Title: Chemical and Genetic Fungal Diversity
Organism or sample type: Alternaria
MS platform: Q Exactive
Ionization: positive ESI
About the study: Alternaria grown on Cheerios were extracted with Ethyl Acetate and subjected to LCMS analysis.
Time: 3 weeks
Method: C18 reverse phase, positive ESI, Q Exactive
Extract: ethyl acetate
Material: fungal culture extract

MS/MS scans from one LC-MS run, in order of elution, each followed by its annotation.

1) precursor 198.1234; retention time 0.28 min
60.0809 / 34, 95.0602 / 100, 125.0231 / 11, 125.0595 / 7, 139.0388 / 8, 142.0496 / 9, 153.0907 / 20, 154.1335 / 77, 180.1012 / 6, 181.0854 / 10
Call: Ion formula C9H16N3O2+; adduct and structure open.
Peak formulas, by exact mass: m/z 60.0809 C3H10N+ | m/z 95.0602 C5H7N2+ | m/z 125.0595 C7H9O2+ loss of C2H7N3 | m/z 154.1335 C8H16N3+ loss of CO2
Chance of each structure for C9H15N3O2 [M+H]+: 0.25 Hercynine, C[N+](C)(C)C(Cc1cnc[nH]1)C(=O)[O-] | 0.75 other

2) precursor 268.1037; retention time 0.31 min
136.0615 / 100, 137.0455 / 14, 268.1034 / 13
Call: Adenosine, Nc1ncnc2c1ncn2C1OC(CO)C(O)C1O; C10H13N5O4, [M+H]+. No standard was run. Likely class: Purine nucleosides.
Peak formulas, by exact mass: m/z 136.0615 C5H6N5+ protonated adenine | m/z 137.0455 C5H5N4O+ | m/z 268.1034 C10H14N5O4+ (precursor)
Chance of each structure for C10H13N5O4 [M+H]+: 0.92 Adenosine, Nc1ncnc2c1ncn2C1OC(CO)C(O)C1O | 0.08 other

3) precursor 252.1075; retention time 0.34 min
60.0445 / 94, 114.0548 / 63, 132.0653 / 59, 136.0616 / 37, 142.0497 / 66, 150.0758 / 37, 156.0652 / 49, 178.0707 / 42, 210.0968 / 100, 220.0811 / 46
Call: Ion C9H18NO7+, likely [M+H]+ of C9H17NO7; structure open.
Peak formulas, by exact mass: m/z 60.0445 C2H6NO+ | m/z 114.0548 C5H8NO2+ | m/z 132.0653 C5H10NO3+ | m/z 142.0497 C6H8NO3+ | m/z 150.0758 C5H12NO4+ | m/z 156.0652 C7H10NO3+ loss of C2H8O4 | m/z 178.0707 C6H12NO5+ loss of C3H6O2 | m/z 210.0968 C7H16NO6+ loss of C2H2O | m/z 220.0811 C8H14NO6+ loss of CH4O

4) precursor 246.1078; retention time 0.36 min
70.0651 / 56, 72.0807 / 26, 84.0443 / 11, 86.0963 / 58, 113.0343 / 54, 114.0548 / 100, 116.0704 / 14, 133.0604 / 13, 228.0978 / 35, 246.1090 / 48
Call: Ion C9H16N3O5+, likely [M+H]+ of C9H15N3O5; structure open.
Peak formulas, by exact mass: m/z 70.0651 C4H8N+ | m/z 72.0807 C4H10N+ | m/z 84.0443 C4H6NO+ | m/z 86.0963 C5H12N+ | m/z 113.0343 C4H5N2O2+ | m/z 114.0548 C5H8NO2+ | m/z 116.0704 C5H10NO2+ | m/z 133.0604 C4H9N2O3+ | m/z 228.0978 C9H14N3O4+ loss of H2O | m/z 246.1090 C9H16N3O5+ (precursor)

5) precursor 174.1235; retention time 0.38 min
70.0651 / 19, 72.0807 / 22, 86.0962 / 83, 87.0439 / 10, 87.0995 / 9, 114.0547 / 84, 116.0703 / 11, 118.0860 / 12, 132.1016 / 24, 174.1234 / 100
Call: Ion C7H16N3O2+, likely [M+H]+ of C7H15N3O2; structure open. Likely class: Carboxylic acids and derivatives.
Peak formulas, by exact mass: m/z 70.0651 C4H8N+ | m/z 72.0807 C4H10N+ | m/z 86.0962 C5H12N+ loss of C2H4N2O2 | m/z 87.0439 C4H7O2+ loss of C3H9N3 | m/z 114.0547 C5H8NO2+ loss of C2H8N2 | m/z 116.0703 C5H10NO2+ loss of C2H6N2 | m/z 118.0860 C5H12NO2+ loss of C2H4N2 | m/z 132.1016 C6H14NO2+ loss of CH2N2 | m/z 174.1234 C7H16N3O2+ (precursor)
Chance of each structure for C7H15N3O2 [M+H]+: 0.15 N-amidino-leucine, CC(C)CC(NC(=N)N)C(=O)O | 0.06 N-amidino-isoleucine, CCC(C)C(NC(=N)N)C(=O)O | 0.05 CN=C(NC)NCCCC(=O)O (in silico) | 0.04 CC(C)C(C(=O)O)N(C)C(=N)N (in silico) | 0.70 other

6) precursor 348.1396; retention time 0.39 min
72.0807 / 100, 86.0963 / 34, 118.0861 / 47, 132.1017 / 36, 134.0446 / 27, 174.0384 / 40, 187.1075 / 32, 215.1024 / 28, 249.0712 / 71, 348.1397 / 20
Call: Ion C13H22N3O8+, likely [M+H]+ of C13H21N3O8; structure open.
Peak formulas, by exact mass: m/z 72.0807 C4H10N+ | m/z 86.0963 C5H12N+ | m/z 118.0861 C5H12NO2+ | m/z 132.1017 C6H14NO2+ | m/z 134.0446 C4H8NO4+ | m/z 174.0384 C6H8NO5+ | m/z 187.1075 C8H15N2O3+ | m/z 215.1024 C9H15N2O4+ | m/z 249.0712 C8H13N2O7+ loss of C5H9NO | m/z 348.1397 C13H22N3O8+ (precursor)
Chance of each structure for C13H21N3O8 [M+H]+: 0.21 Val-Asp-Asp, CC(C)C(N)C(=O)NC(CC(=O)O)C(=O)NC(CC(=O)O)C(=O)O | 0.13 Asp-Asp-Val, CC(C)C(NC(=O)C(CC(=O)O)NC(=O)C(N)CC(=O)O)C(=O)O | 0.66 other

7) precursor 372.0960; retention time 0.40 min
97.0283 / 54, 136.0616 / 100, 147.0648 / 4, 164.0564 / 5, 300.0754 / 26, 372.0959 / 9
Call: Ion C13H18N5O6S+, likely [M+H]+ of C13H17N5O6S; structure open. Likely class: 5'-deoxyribonucleosides.
Peak formulas, by exact mass: m/z 97.0283 C5H5O2+ | m/z 136.0616 C5H6N5+ | m/z 147.0648 C6H11O4+ | m/z 164.0564 C6H6N5O+ | m/z 300.0754 C10H14N5O4S+ loss of C3H4O2 | m/z 372.0959 C13H18N5O6S+ (precursor)
Chance of each structure for C13H17N5O6S [M+H]+: 0.12 Nc1ncnc2c1ncn2C1OC(CS(=O)CCC(=O)O)C(O)C1O (in silico) | 0.88 other

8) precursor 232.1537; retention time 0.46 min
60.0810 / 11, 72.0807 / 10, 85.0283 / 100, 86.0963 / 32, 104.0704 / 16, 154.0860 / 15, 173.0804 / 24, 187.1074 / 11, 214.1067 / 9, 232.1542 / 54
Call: [M+H]+ of CAR 4:0, C11H21NO4 (rule-based lipid annotation).
Peak formulas, by exact mass: m/z 60.0810 C3H10N+ | m/z 72.0807 C4H10N+ | m/z 85.0283 C4H5O2+ | m/z 86.0963 C5H12N+ | m/z 104.0704 C4H10NO2+ | m/z 154.0860 C8H12NO2+ loss of C3H10O2 | m/z 173.0804 C8H13O4+ loss of C3H9N | m/z 232.1542 C11H22NO4+ (precursor)

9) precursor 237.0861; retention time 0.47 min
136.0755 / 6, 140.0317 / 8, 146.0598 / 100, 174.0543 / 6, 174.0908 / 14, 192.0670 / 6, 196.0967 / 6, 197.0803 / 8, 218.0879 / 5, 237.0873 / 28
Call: Ion formula C11H13N2O4+; adduct and structure open.
Peak formulas, by exact mass: m/z 136.0755 C8H10NO+ | m/z 146.0598 C9H8NO+ loss of C2H5NO3 | m/z 174.0543 C10H8NO2+ loss of CH5NO2 | m/z 197.0803 C10H13O4+ loss of CN2 | m/z 237.0873 C11H13N2O4+ (precursor)
Chance of each structure: 0.28 Formylkynurenine, NC(CC(=O)c1ccccc1NC=O)C(=O)O as [M+H]+ | 0.24 3-(5-hydroxy-1H-indol-3-yl)-2-oxopropanoic acid, O=C(O)C(=O)Cc1c[nH]c2ccc(O)cc12 as [M+NH4]+ | 0.48 other

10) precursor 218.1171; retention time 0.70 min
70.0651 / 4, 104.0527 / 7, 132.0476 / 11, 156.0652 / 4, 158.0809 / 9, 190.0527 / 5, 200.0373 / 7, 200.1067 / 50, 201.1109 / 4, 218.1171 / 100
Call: Ion formula C13H16NO2+; adduct and structure open.
Peak formulas, by exact mass: m/z 70.0651 C4H8N+ | m/z 200.1067 C13H14NO+ loss of H2O | m/z 218.1171 C13H16NO2+ (precursor)
Chance of each structure for C13H15NO2 [M+H]+: 0.26 Securinine, O=C1C=C2C=CC3CC2(O1)C1CCCCN31 | 0.74 other

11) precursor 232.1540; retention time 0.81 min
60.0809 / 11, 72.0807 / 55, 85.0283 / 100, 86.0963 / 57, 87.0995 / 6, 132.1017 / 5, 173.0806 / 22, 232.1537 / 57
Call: Lipid: CAR 4:0 (C11H21NO4, [M+H]+).
Peak formulas, by exact mass: m/z 60.0809 C3H10N+ | m/z 72.0807 C4H10N+ | m/z 85.0283 C4H5O2+ | m/z 86.0963 C5H12N+ | m/z 132.1017 C6H14NO2+ | m/z 173.0806 C8H13O4+ loss of C3H9N | m/z 232.1537 C11H22NO4+ (precursor)

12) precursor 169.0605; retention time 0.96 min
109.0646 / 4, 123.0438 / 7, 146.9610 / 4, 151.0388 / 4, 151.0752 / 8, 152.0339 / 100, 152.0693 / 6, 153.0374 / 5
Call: Ion formula C7H9N2O3+; adduct and structure open.
Peak formulas, by exact mass: m/z 152.0339 C7H6NO3+ loss of NH3
